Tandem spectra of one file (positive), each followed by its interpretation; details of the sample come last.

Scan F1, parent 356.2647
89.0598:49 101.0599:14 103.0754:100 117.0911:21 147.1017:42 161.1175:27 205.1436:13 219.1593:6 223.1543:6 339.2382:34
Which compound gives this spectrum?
C16H38NO7+; most likely C16H34O7 as [M+NH4]+. No structure assigned. Likely class: Organooxygen compounds. Confidence 0.98. Eluted at 302 s.
Assigned peaks: 339.2382: C16H35O7+ loss of NH3; 223.1543: C10H23O5+ loss of C6H15NO2; 161.1175: C8H17O3+ loss of C8H21NO4; 147.1017: C7H15O3+; 117.0911: C6H13O2+; 103.0754: C5H11O2+; 101.0599: C5H9O2+; 89.0598: C4H9O2+
Structure candidates for C16H34O7 [M+NH4]+, most likely first: OCCCOCCCOCCCOCCCOCCOCCO (in silico) 7%; CC(O)COC(C)COC(C)COC(C)COCCOCCO 4%; other 89%

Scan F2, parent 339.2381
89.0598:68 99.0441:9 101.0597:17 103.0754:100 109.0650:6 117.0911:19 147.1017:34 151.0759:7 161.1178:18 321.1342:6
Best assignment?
C16H35O7+; most likely C16H34O7 as [M+H]+. No structure assigned. Confidence 0.96. Eluted at 302 s.
Assigned peaks: 161.1178: C8H17O3+ loss of C8H18O4; 151.0759: C9H11O2+ loss of C7H24O5; 147.1017: C7H15O3+ loss of C9H20O4; 117.0911: C6H13O2+; 109.0650: C7H9O+; 103.0754: C5H11O2+; 101.0597: C5H9O2+; 99.0441: C5H7O2+; 89.0598: C4H9O2+

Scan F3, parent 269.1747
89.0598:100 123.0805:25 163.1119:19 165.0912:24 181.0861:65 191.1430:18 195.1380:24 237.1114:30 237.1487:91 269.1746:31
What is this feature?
C15H25O4+; most likely C15H24O4 as [M+H]+. No structure assigned. Confidence 0.87. Eluted at 303 s.
Assigned peaks: 269.1746: C15H25O4+ (precursor); 237.1487: C14H21O3+ loss of CH4O; 195.1380: C12H19O2+ loss of C3H6O2; 191.1430: C13H19O+ loss of C2H6O3; 181.0861: C10H13O3+ loss of C5H12O; 165.0912: C10H13O2+ loss of C5H12O2; 163.1119: C11H15O+ loss of C4H10O3; 123.0805: C8H11O+ loss of C7H14O3

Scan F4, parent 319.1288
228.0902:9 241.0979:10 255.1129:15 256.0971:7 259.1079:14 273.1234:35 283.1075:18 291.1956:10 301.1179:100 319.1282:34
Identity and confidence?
C16H19N2O5+; most likely C16H18N2O5 as [M+H]+. No structure assigned. Confidence 0.90. Eluted at 304 s.
Assigned peaks: 319.1282: C16H19N2O5+ (precursor); 301.1179: C16H17N2O4+ loss of H2O; 283.1075: C16H15N2O3+ loss of 2 H2O; 273.1234: C15H17N2O3+ loss of CH2O2; 259.1079: C14H15N2O3+ loss of C2H4O2; 256.0971: C15H14NO3+ loss of CH5NO2; 255.1129: C15H15N2O2+ loss of CH2O2 + H2O; 241.0979: C14H13N2O2+ loss of C2H6O3

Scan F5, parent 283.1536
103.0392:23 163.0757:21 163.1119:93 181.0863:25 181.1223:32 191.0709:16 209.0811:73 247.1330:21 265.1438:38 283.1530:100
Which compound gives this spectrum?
Composition C15H23O5+; not identified further. Confidence 1.00. Eluted at 306 s.
Assigned peaks: 283.1530: C15H23O5+ (precursor); 265.1438: C15H21O4+ loss of H2O; 247.1330: C15H19O3+ loss of 2 H2O; 209.0811: C11H13O4+ loss of C4H10O; 181.1223: C11H17O2+ loss of C4H6O3; 181.0863: C10H13O3+ loss of C5H10O2; 163.1119: C11H15O+ loss of C4H8O4; 163.0757: C10H11O2+ loss of C5H12O3; 103.0392: C4H7O3+ loss of C11H16O2

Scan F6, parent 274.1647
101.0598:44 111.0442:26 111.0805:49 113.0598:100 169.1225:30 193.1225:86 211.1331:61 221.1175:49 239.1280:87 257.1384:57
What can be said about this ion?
C13H24NO5+; most likely C13H20O5 as [M+NH4]+. No structure assigned. Confidence 0.99. Eluted at 307 s.
Assigned peaks: 257.1384: C13H21O5+ loss of NH3; 239.1280: C13H19O4+ loss of H2O + NH3; 221.1175: C13H17O3+ loss of 2 H2O + NH3; 211.1331: C12H19O3+ loss of CH5NO2; 193.1225: C12H17O2+ loss of CH7NO3; 169.1225: C10H17O2+ loss of C3H7NO3; 113.0598: C6H9O2+ loss of C7H15NO3; 111.0805: C7H11O+ loss of C6H13NO4; 111.0442: C6H7O2+ loss of C7H17NO3; 101.0598: C5H9O2+ loss of C8H15NO3
Structure candidates for C13H20O5 [M+NH4]+, most likely first: CC1CC(C)(C2OC(=O)C(C)C(O)C2C)OC1=O 37%; CC(=O)C1(C)CC2(O)CC(C)(C(C)=O)OC2(C)O1 8%; other 55%

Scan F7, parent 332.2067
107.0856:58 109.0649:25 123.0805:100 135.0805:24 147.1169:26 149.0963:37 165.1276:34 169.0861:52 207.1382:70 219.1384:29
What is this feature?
C16H30NO6+; most likely C16H26O6 as [M+NH4]+. No structure assigned. Confidence 0.98. Eluted at 308 s.
Assigned peaks: 219.1384: C14H19O2+ loss of C2H11NO4; 207.1382: C13H19O2+ loss of C3H11NO4; 169.0861: C9H13O3+ loss of C7H17NO3; 165.1276: C11H17O+ loss of C5H13NO5; 149.0963: C10H13O+ loss of C6H17NO5; 147.1169: C11H15+ loss of C5H15NO6; 135.0805: C9H11O+ loss of C7H19NO5; 123.0805: C8H11O+; 109.0649: C7H9O+; 107.0856: C8H11+

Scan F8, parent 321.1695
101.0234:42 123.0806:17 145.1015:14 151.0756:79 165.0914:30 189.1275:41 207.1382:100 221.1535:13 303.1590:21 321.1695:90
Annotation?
Composition C18H25O5+; not identified further. Confidence 0.99. Eluted at 312 s.
Assigned peaks: 321.1695: C18H25O5+ (precursor); 303.1590: C18H23O4+ loss of H2O; 221.1535: C14H21O2+ loss of C4H4O3; 207.1382: C13H19O2+ loss of C5H6O3; 189.1275: C13H17O+ loss of C5H8O4; 165.0914: C10H13O2+ loss of C8H12O3; 151.0756: C9H11O2+ loss of C9H14O3; 145.1015: C11H13+ loss of C7H12O5; 123.0806: C8H11O+ loss of C10H14O4; 101.0234: C4H5O3+

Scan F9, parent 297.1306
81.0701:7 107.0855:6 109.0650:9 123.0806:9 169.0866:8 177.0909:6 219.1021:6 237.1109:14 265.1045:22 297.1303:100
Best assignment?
Composition C13H22NaO6+; not identified further. This ion alone may not settle the call. Confidence 0.97. Eluted at 313 s.
Assigned peaks: 297.1303: C13H22NaO6+ (precursor); 265.1045: C12H18NaO5+ loss of CH4O; 237.1109: C11H18NaO4+ loss of C2H4O2; 219.1021: C13H15O3+ loss of H7NaO3; 177.0909: C11H13O2+ loss of C2H9NaO4; 169.0866: C9H13O3+ loss of C4H9NaO3; 123.0806: C8H11O+ loss of C5H11NaO5; 109.0650: C7H9O+ loss of C6H13NaO5; 107.0855: C8H11+ loss of C5H11NaO6; 81.0701: C6H9+

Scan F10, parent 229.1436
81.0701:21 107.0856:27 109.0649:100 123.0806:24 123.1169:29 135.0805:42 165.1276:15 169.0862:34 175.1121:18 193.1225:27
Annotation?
C12H21O4+; most likely C12H20O4 as [M+H]+. No structure assigned. Confidence 0.97. Eluted at 314 s.
Assigned peaks: 193.1225: C12H17O2+ loss of 2 H2O; 175.1121: C12H15O+ loss of 3 H2O; 169.0862: C9H13O3+ loss of C3H8O; 165.1276: C11H17O+ loss of CH2O2 + H2O; 135.0805: C9H11O+ loss of C3H10O3; 123.1169: C9H15+ loss of C3H6O4; 123.0806: C8H11O+ loss of C4H10O3; 109.0649: C7H9O+ loss of C5H12O3; 107.0856: C8H11+ loss of C4H10O4; 81.0701: C6H9+ loss of C6H12O4

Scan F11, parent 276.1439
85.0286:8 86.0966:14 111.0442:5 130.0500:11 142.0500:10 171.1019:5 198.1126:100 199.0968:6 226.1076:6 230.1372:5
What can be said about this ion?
C12H22NO6+; most likely C12H21NO6 as [M+H]+. No structure assigned. Likely class: Carboxylic acids and derivatives. Confidence 0.99. Eluted at 316 s.
Assigned peaks: 226.1076: C11H16NO4+ loss of CH6O2; 199.0968: C10H15O4+ loss of C2H7NO2; 198.1126: C10H16NO3+ loss of C2H6O3; 171.1019: C9H15O3+ loss of C3H7NO3; 142.0500: C6H8NO3+ loss of C6H14O3; 130.0500: C5H8NO3+ loss of C7H14O3; 111.0442: C6H7O2+ loss of C6H15NO4; 86.0966: C5H12N+ loss of C7H10O6; 85.0286: C4H5O2+ loss of C8H17NO4

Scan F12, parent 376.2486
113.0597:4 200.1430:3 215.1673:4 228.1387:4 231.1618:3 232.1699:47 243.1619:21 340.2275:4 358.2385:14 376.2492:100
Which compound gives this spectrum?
Composition C22H34NO4+; not identified further. Confidence 1.00. Eluted at 317 s.
Assigned peaks: 376.2492: C22H34NO4+ (precursor); 358.2385: C22H32NO3+ loss of H2O; 340.2275: C22H30NO2+ loss of 2 H2O; 243.1619: C16H21NO+•; 232.1699: C15H22NO+ loss of C7H12O3; 228.1387: C15H18NO+ loss of C7H16O3; 200.1430: C14H18N+ loss of C8H16O4; 113.0597: C6H9O2+

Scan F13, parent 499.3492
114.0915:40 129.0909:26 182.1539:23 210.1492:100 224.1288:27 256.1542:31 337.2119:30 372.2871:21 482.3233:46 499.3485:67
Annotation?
C25H47N4O6+; most likely C25H46N4O6 as [M+H]+. No structure assigned. Likely class: Fatty Acyls. Confidence 0.98. Eluted at 317 s.
Assigned peaks: 499.3485: C25H47N4O6+ (precursor); 482.3233: C25H44N3O6+ loss of NH3; 372.2871: C19H38N3O4+ loss of C6H9NO2; 337.2119: C18H29N2O4+ loss of C7H18N2O2; 256.1542: C13H22NO4+; 224.1288: C12H18NO3+; 210.1492: C12H20NO2+; 182.1539: C11H20NO+; 129.0909: C7H13O2+; 114.0915: C6H12NO+

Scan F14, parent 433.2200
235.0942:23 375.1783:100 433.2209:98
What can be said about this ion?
Composition C22H34NaO7+; not identified further. Confidence 0.99. Eluted at 322 s.
Assigned peaks: 433.2209: C22H34NaO7+ (precursor); 375.1783: C19H28NaO6+ loss of C3H6O; 235.0942: C11H16NaO4+ loss of C11H18O3

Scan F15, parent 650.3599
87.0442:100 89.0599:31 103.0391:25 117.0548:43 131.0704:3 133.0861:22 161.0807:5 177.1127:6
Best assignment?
C27H56NO16+; most likely C27H52O16 as [M+NH4]+. No structure assigned. Likely class: Carboxylic acids and derivatives. Confidence 0.96. Eluted at 322 s.
Assigned peaks: 177.1127: C8H17O4+; 161.0807: C7H13O4+; 133.0861: C6H13O3+; 117.0548: C5H9O3+; 103.0391: C4H7O3+; 89.0599: C4H9O2+; 87.0442: C4H7O2+
Structure candidates for C27H52O16 [M+NH4]+, most likely first: COC(=O)COCCOCCOCCOCCOCCOCCOCCOCCOCCOCCOCCOCC(=O)O 30%; other 70%

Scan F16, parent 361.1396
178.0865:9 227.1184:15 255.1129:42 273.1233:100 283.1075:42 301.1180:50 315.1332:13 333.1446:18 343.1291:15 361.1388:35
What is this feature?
C18H21N2O6+; most likely C18H20N2O6 as [M+H]+. No structure assigned. Confidence 0.97. Eluted at 323 s.
Assigned peaks: 361.1388: C18H21N2O6+ (precursor); 343.1291: C18H19N2O5+ loss of H2O; 333.1446: C17H21N2O5+ loss of CO; 315.1332: C17H19N2O4+ loss of CH2O2; 301.1180: C16H17N2O4+ loss of C2H4O2; 283.1075: C16H15N2O3+ loss of C2H6O3; 273.1233: C15H17N2O3+ loss of C3H4O3; 255.1129: C15H15N2O2+ loss of C3H6O4; 227.1184: C14H15N2O+ loss of C4H6O5; 178.0865: C10H12NO2+ loss of C8H9NO4
Structure candidates for C18H20N2O6 [M+H]+, most likely first: CC1=C(CCC(=O)O)C(=Cc2[nH]c(C=O)c(C)c2CCC(=O)O)NC1=O (in silico) 9%; Cc1c(-c2[nH]c(C=O)c(CCC(=O)O)c2C)[nH]c(C=O)c1CCC(=O)O (in silico) 3%; Cc1c(C=O)[nH]c(-c2[nH]c(C=O)c(C)c2CCC(=O)O)c1CCC(=O)O (in silico) 3%; other 85%

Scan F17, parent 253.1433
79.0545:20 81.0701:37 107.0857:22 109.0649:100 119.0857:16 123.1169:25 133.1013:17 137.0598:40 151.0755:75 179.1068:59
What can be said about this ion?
Composition C14H21O4+; not identified further. Confidence 1.00. Eluted at 323 s.
Assigned peaks: 179.1068: C11H15O2+ loss of C3H6O2; 151.0755: C9H11O2+ loss of C5H10O2; 137.0598: C8H9O2+ loss of C6H12O2; 133.1013: C10H13+ loss of C4H8O4; 123.1169: C9H15+ loss of C5H6O4; 119.0857: C9H11+ loss of C5H10O4; 109.0649: C7H9O+ loss of C7H12O3; 107.0857: C8H11+ loss of C6H10O4; 81.0701: C6H9+ loss of C8H12O4; 79.0545: C6H7+ loss of C8H14O4

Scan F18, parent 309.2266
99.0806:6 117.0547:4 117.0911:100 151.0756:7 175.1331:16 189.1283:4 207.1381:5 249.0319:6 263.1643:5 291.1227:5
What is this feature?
C15H33O6+; most likely C15H32O6 as [M+H]+. No structure assigned. Likely class: Organooxygen compounds. Confidence 0.92. Eluted at 323 s.
Assigned peaks: 207.1381: C13H19O2+ loss of C2H14O4; 175.1331: C9H19O3+ loss of C6H14O3; 151.0756: C9H11O2+ loss of C6H22O4; 117.0911: C6H13O2+ loss of C9H20O4; 99.0806: C6H11O+
Structure candidates for C15H32O6 [M+H]+, most likely first: PPG (5), CC(O)COC(C)COC(C)COC(C)COC(C)CO 19%; OCCCOCCCOCCCOCCCOCCCO 10%; CC(O)COCC(C)OC(C)COCC(C)OC(C)CO 8%; CC(O)COC(C)COCC(C)OCC(C)OCC(C)O 5%; CC(O)COCC(C)OCC(C)OCC(C)OCC(C)O (in silico) 3%; other 55%

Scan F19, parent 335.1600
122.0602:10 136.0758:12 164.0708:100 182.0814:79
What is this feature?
Composition C17H23N2O5+; not identified further. Confidence 0.97. Eluted at 324 s.
Assigned peaks: 182.0814: C9H12NO3+ loss of C8H11NO2; 164.0708: C9H10NO2+ loss of C8H13NO3; 136.0758: C8H10NO+ loss of C9H13NO4; 122.0602: C7H8NO+
Structure candidates for C17H22N2O5 [M+H]+, most likely first: CC(=O)c1c(C)[nH]c(C(=O)N2CC3COCCC3(C(=O)O)C2)c1C 34%; other 66%

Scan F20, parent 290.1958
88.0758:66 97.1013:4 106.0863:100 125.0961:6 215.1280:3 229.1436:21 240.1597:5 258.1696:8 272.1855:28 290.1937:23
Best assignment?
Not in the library, but it fragments like a known compound (O=C(CCCCCCCCCO)N(CCO)CCO) offset by +13.9793 = +O -H2. Ion C14H28NO5+, neutral C14H27NO5. Treat the relationship as a lead only. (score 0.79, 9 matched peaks). Eluted at 324 s.
Assigned peaks: 290.1937: C14H28NO5+ (precursor); 272.1855: C14H26NO4+ loss of H2O; 229.1436: C12H21O4+ loss of C2H7NO; 125.0961: C8H13O+ loss of C6H15NO4; 106.0863: C4H12NO2+ loss of C10H16O3; 97.1013: C7H13+ loss of C7H15NO5; 88.0758: C4H10NO+

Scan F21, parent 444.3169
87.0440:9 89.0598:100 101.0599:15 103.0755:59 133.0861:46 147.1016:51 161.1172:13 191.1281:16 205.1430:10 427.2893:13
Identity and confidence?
C20H46NO9+; most likely C20H42O9 as [M+NH4]+. No structure assigned. Likely class: Organooxygen compounds. Confidence 0.93. Eluted at 325 s.
Assigned peaks: 427.2893: C20H43O9+ loss of NH3; 205.1430: C10H21O4+; 191.1281: C9H19O4+; 161.1172: C8H17O3+; 147.1016: C7H15O3+; 133.0861: C6H13O3+; 103.0755: C5H11O2+; 101.0599: C5H9O2+; 89.0598: C4H9O2+; 87.0440: C4H7O2+

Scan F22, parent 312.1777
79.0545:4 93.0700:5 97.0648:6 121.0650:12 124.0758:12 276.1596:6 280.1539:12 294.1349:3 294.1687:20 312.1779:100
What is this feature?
C14H27NNaO5+; most likely C14H27NO5 as [M+Na]+. No structure assigned. This ion alone may not settle the call. Confidence 0.93. Eluted at 325 s.
Assigned peaks: 312.1779: C14H27NNaO5+ (precursor); 294.1687: C14H25NNaO4+ loss of H2O; 124.0758: C7H10NO+ loss of C7H17NaO4; 121.0650: C8H9O+ loss of C6H18NNaO4; 97.0648: C6H9O+; 93.0700: C7H9+; 79.0545: C6H7+

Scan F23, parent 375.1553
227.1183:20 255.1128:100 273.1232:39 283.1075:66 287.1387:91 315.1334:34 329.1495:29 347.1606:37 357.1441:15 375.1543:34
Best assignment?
C19H23N2O6+; most likely C19H22N2O6 as [M+H]+. No structure assigned. Confidence 0.91. Eluted at 326 s.
Assigned peaks: 375.1543: C19H23N2O6+ (precursor); 357.1441: C19H21N2O5+ loss of H2O; 347.1606: C18H23N2O5+ loss of CO; 329.1495: C18H21N2O4+ loss of CH2O2; 315.1334: C17H19N2O4+ loss of C2H4O2; 287.1387: C16H19N2O3+ loss of C3H4O3; 283.1075: C16H15N2O3+ loss of C3H8O3; 273.1232: C15H17N2O3+ loss of C4H6O3; 255.1128: C15H15N2O2+ loss of C4H8O4; 227.1183: C14H15N2O+ loss of C5H8O5
Structure candidates for C19H22N2O6 [M+H]+, most likely first: COC(=O)CCc1c(C=O)[nH]c(C=C2NC(=O)C(CCC(=O)O)=C2C)c1C (in silico) 8%; Cc1c(C=O)[nH]c(Cc2[nH]c(C=O)c(C)c2CCC(=O)O)c1CCC(=O)O 4%; COC(=O)CCc1c(C=C2NC(=O)C(C)=C2CCC(=O)O)[nH]c(C=O)c1C (in silico) 3%; COC(=O)CCC1=C(C)C(=O)NC1=Cc1[nH]c(C=O)c(C)c1CCC(=O)O (in silico) 3%; other 82%

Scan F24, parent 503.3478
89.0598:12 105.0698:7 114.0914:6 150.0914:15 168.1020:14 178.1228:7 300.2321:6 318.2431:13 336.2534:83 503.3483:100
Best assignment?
Composition C29H47N2O5+; not identified further. Confidence 0.97. Eluted at 328 s.
Assigned peaks: 503.3483: C29H47N2O5+ (precursor); 336.2534: C20H34NO3+ loss of C9H13NO2; 318.2431: C20H32NO2+ loss of C9H15NO3; 300.2321: C20H30NO+; 178.1228: C11H16NO+; 168.1020: C9H14NO2+; 150.0914: C9H12NO+; 114.0914: C6H12NO+; 105.0698: C8H9+

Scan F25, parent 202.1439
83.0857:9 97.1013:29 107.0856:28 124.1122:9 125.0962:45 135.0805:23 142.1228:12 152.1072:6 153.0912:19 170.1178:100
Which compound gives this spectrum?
Composition C10H20NO3+; not identified further. Likely class: Fatty Acyls. Confidence 1.00. Eluted at 334 s.
Assigned peaks: 170.1178: C9H16NO2+ loss of CH4O; 153.0912: C9H13O2+ loss of CH7NO; 152.1072: C9H14NO+ loss of CH6O2; 142.1228: C8H16NO+ loss of C2H4O2; 135.0805: C9H11O+ loss of CH9NO2; 125.0962: C8H13O+ loss of C2H7NO2; 124.1122: C8H14N+ loss of C2H6O3; 107.0856: C8H11+ loss of C2H9NO3; 97.1013: C7H13+ loss of C3H7NO3; 83.0857: C6H11+ loss of C4H9NO3

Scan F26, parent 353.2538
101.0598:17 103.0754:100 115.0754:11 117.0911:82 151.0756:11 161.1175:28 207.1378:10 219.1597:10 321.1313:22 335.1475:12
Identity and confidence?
C17H37O7+; most likely C17H36O7 as [M+H]+. No structure assigned. Confidence 0.92. Eluted at 334 s.
Assigned peaks: 219.1597: C11H23O4+ loss of C6H14O3; 161.1175: C8H17O3+ loss of C9H20O4; 151.0756: C9H11O2+; 117.0911: C6H13O2+; 115.0754: C6H11O2+; 103.0754: C5H11O2+; 101.0598: C5H9O2+

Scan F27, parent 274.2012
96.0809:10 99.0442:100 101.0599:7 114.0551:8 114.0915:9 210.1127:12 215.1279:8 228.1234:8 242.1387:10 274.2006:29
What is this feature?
Composition C14H28NO4+; not identified further. Confidence 0.96. Eluted at 334 s.
Assigned peaks: 274.2006: C14H28NO4+ (precursor); 215.1279: C11H19O4+ loss of C3H9N; 114.0915: C6H12NO+ loss of C8H16O3; 114.0551: C5H8NO2+ loss of C9H20O2; 101.0599: C5H9O2+ loss of C9H19NO2; 99.0442: C5H7O2+ loss of C9H21NO2; 96.0809: C6H10N+ loss of C8H18O4

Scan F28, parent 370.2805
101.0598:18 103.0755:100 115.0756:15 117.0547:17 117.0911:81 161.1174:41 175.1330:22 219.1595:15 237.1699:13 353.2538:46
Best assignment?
C17H40NO7+; most likely C17H36O7 as [M+NH4]+. No structure assigned. Likely class: Organooxygen compounds. Confidence 0.97. Eluted at 334 s.
Assigned peaks: 353.2538: C17H37O7+ loss of NH3; 237.1699: C11H25O5+ loss of C6H15NO2; 175.1330: C9H19O3+ loss of C8H21NO4; 161.1174: C8H17O3+; 117.0911: C6H13O2+; 117.0547: C5H9O3+; 115.0756: C6H11O2+; 103.0755: C5H11O2+; 101.0598: C5H9O2+
Structure candidates for C17H36O7 [M+NH4]+, most likely first: CC(O)COC(C)COC(C)COC(C)COC(C)COCCO (in silico) 7%; OCCCOCCCOCCCOCCCOCCOCCCO (in silico) 3%; other 90%

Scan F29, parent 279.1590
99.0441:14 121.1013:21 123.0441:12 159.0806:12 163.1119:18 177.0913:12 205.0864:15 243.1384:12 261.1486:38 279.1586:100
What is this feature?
C16H23O4+; most likely C16H22O4 as [M+H]+. No structure assigned. Confidence 0.89. Eluted at 335 s.
Assigned peaks: 279.1586: C16H23O4+ (precursor); 261.1486: C16H21O3+ loss of H2O; 243.1384: C16H19O2+ loss of 2 H2O; 205.0864: C12H13O3+ loss of C4H10O; 177.0913: C11H13O2+ loss of C5H10O2; 163.1119: C11H15O+ loss of C5H8O3; 159.0806: C11H11O+ loss of C5H12O3; 123.0441: C7H7O2+ loss of C9H16O2; 121.1013: C9H13+ loss of C7H10O4; 99.0441: C5H7O2+ loss of C11H16O2

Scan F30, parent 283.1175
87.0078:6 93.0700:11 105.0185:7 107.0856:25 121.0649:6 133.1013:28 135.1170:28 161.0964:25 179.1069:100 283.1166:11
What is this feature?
C14H19O6+; most likely C14H18O6 as [M+H]+. No structure assigned. Confidence 0.84. Eluted at 336 s.
Assigned peaks: 283.1166: C14H19O6+ (precursor); 179.1069: C11H15O2+ loss of C3H4O4; 161.0964: C11H13O+ loss of C3H6O5; 135.1170: C10H15+ loss of C4H4O6; 133.1013: C10H13+ loss of C4H6O6; 121.0649: C8H9O+ loss of C6H10O5; 107.0856: C8H11+ loss of C6H8O6; 105.0185: C3H5O4+ loss of C11H14O2; 93.0700: C7H9+ loss of C7H10O6; 87.0078: C3H3O3+ loss of C11H16O3

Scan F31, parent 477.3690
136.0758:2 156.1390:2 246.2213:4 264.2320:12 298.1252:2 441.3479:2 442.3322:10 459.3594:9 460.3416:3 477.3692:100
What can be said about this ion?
Composition C28H49N2O4+; not identified further. Confidence 0.99. Eluted at 337 s.
Assigned peaks: 477.3692: C28H49N2O4+ (precursor); 460.3416: C28H46NO4+ loss of NH3; 459.3594: C28H47N2O3+ loss of H2O; 442.3322: C28H44NO3+ loss of H2O + NH3; 441.3479: C28H45N2O2+ loss of 2 H2O; 264.2320: C17H30NO+; 246.2213: C17H28N+; 156.1390: C9H18NO+; 136.0758: C8H10NO+

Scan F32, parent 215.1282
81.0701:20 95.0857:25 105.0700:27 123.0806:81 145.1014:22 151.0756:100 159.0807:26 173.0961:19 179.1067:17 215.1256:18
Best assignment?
Composition C11H19O4+; not identified further. Confidence 1.00. Eluted at 338 s.
Assigned peaks: 215.1256: C11H19O4+ (precursor); 179.1067: C11H15O2+ loss of 2 H2O; 151.0756: C9H11O2+ loss of C2H8O2; 123.0806: C8H11O+ loss of C3H8O3; 105.0700: C8H9+ loss of C3H10O4; 95.0857: C7H11+ loss of C4H8O4; 81.0701: C6H9+ loss of C5H10O4

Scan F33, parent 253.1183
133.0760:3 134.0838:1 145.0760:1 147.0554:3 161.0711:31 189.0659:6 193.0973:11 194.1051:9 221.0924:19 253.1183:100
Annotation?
C12H17N2O4+; most likely C12H16N2O4 as [M+H]+. No structure assigned. Confidence 0.99. Eluted at 338 s.
Assigned peaks: 253.1183: C12H17N2O4+ (precursor); 221.0924: C11H13N2O3+ loss of CH4O; 194.1051: C10H14N2O2+•; 193.0973: C10H13N2O2+ loss of C2H4O2; 189.0659: C10H9N2O2+ loss of C2H8O2; 161.0711: C9H9N2O+ loss of C3H8O3; 147.0554: C8H7N2O+ loss of C4H10O3; 133.0760: C8H9N2+ loss of C4H8O4
Structure candidates for C12H16N2O4 [M+H]+, most likely first: methyl 3-[5-(3-methoxy-3-oxopropyl)pyrazin-2-yl]propanoate, COC(=O)CCc1cnc(CCC(=O)OC)cn1 11%; other 89%

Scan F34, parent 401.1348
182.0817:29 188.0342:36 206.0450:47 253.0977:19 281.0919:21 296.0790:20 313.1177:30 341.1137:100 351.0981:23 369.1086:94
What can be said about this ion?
C20H21N2O7+; most likely C20H20N2O7 as [M+H]+. No structure assigned. Confidence 0.93. Eluted at 340 s.
Assigned peaks: 369.1086: C19H17N2O6+ loss of CH4O; 351.0981: C19H15N2O5+ loss of CH6O2; 341.1137: C18H17N2O5+ loss of C2H4O2; 313.1177: C17H17N2O4+ loss of C3H4O3; 296.0790: C16H12N2O4+•; 281.0919: C16H13N2O3+ loss of C4H8O4; 253.0977: C15H13N2O2+ loss of C5H8O5; 206.0450: C10H8NO4+ loss of C10H13NO3; 188.0342: C10H6NO3+; 182.0817: C9H12NO3+

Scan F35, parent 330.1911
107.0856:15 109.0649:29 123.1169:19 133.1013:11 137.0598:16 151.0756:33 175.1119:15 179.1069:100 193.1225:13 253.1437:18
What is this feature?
C16H28NO6+; most likely C16H24O6 as [M+NH4]+. No structure assigned. Confidence 0.96. Eluted at 342 s.
Assigned peaks: 253.1437: C14H21O4+ loss of C2H7NO2; 193.1225: C12H17O2+ loss of C4H11NO4; 179.1069: C11H15O2+ loss of C5H13NO4; 175.1119: C12H15O+ loss of C4H13NO5; 151.0756: C9H11O2+ loss of C7H17NO4; 137.0598: C8H9O2+ loss of C8H19NO4; 133.1013: C10H13+ loss of C6H15NO6; 123.1169: C9H15+; 109.0649: C7H9O+; 107.0856: C8H11+

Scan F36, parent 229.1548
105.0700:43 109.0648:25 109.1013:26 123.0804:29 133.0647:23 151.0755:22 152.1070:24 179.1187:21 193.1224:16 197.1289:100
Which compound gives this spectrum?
C11H21N2O3+; most likely C11H20N2O3 as [M+H]+. No structure assigned. Confidence 0.92. Eluted at 343 s.
Assigned peaks: 197.1289: C10H17N2O2+ loss of CH4O; 179.1187: C10H15N2O+ loss of CH6O2; 152.1070: C9H14NO+ loss of C2H7NO2; 151.0755: C9H11O2+ loss of C2H10N2O; 133.0647: C9H9O+ loss of C2H12N2O2; 123.0804: C8H11O+ loss of C3H10N2O2; 109.1013: C8H13+ loss of C3H8N2O3; 109.0648: C7H9O+ loss of C4H12N2O2; 105.0700: C8H9+ loss of C3H12N2O3
Structure candidates for C11H20N2O3 [M+H]+, most likely first: Desthiobiotin methyl ester, COC(=O)CCCCCC1NC(=O)NC1C 26%; other 74%

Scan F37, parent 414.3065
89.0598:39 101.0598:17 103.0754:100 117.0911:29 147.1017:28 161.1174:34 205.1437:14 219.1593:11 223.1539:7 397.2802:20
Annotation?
C19H44NO8+; most likely C19H40O8 as [M+NH4]+. No structure assigned. Likely class: Organooxygen compounds. Confidence 0.93. Eluted at 345 s.
Assigned peaks: 397.2802: C19H41O8+ loss of NH3; 223.1539: C10H23O5+ loss of C9H21NO3; 219.1593: C11H23O4+ loss of C8H21NO4; 205.1437: C10H21O4+; 161.1174: C8H17O3+; 147.1017: C7H15O3+; 117.0911: C6H13O2+; 103.0754: C5H11O2+; 101.0598: C5H9O2+; 89.0598: C4H9O2+

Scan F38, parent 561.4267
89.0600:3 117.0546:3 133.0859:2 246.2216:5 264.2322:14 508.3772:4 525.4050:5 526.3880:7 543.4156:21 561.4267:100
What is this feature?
Composition C33H57N2O5+; not identified further. Confidence 1.00. Eluted at 346 s.
Assigned peaks: 561.4267: C33H57N2O5+ (precursor); 543.4156: C33H55N2O4+ loss of H2O; 526.3880: C33H52NO4+ loss of H2O + NH3; 525.4050: C33H53N2O3+ loss of 2 H2O; 508.3772: C33H50NO3+ loss of 2 H2O + NH3; 264.2322: C17H30NO+; 246.2216: C17H28N+; 117.0546: C5H9O3+

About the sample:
Species: Pseudo-nitzschia hasleana
Instrument: Q-Exactive
Study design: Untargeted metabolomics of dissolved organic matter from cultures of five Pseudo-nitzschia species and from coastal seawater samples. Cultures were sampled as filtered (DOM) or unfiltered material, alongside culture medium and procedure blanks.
Run details: extract: unfiltered; material: culture dissolved organic matter
Title: Pseudonitzschia Metabolomes
Keywords: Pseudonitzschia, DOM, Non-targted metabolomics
